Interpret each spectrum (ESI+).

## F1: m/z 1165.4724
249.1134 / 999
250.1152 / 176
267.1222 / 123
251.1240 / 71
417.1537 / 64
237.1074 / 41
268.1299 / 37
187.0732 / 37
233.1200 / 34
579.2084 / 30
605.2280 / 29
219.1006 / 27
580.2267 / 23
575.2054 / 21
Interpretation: Composition C56H77O26+; not identified further. Likely class: Lignan glycosides. RT = 3.1 min.
Assigned peaks: 249.1134 C14H17O4+; 267.1222 C14H19O5+; 417.1537 C22H25O8+
Candidates for C28H38O13 [2M+H]+, with the chance of each: Lyoniresinol 9'-glucoside, COc1cc(C2c3c(cc(OC)c(O)c3OC)CC(CO)C2COC2OC(CO)C(O)C(O)C2O)cc(OC)c1O (30%); Lyoniresinol 9-glucoside, COc1cc(C2c3c(cc(OC)c(O)c3OC)CC(COC3OC(CO)C(O)C(O)C3O)C2CO)cc(OC)c1O (12%); COc1cc(C2c3c(cc(OC)c(OC)c3O)CC(COC3OC(CO)C(O)C(O)C3O)C2CO)cc(O)c1OC (3%); not listed (55%)

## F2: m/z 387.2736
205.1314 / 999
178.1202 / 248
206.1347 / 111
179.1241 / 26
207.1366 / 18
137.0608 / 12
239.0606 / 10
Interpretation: Composition C20H36N4NaO2+; not identified further. RT = 3.6 min.
Assigned peaks: 178.1202 C9H17NNaO+; 205.1314 C10H18N2NaO+

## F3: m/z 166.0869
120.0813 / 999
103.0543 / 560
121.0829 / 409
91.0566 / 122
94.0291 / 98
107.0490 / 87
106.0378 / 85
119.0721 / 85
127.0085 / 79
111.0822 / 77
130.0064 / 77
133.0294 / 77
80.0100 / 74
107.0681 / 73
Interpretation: C9H12NO2+; most likely C9H11NO2 as [M+H]+. No structure assigned. RT = 0.8 min.
Assigned peaks: 94.0291 C5H4NO+ (loss of C4H8O); 103.0543 C8H7+ (loss of CH5NO2); 107.0490 C7H7O+ (loss of C2H5NO); 120.0813 C8H10N+ (loss of CH2O2)

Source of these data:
Source given for the study: Homo sapiens
Instrument: maXis
Study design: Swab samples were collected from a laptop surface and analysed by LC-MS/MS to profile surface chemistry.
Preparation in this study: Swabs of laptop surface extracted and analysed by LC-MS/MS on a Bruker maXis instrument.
Material: laptop surface swab
Setting: laptop surface
Project: laptop v3
MassIVE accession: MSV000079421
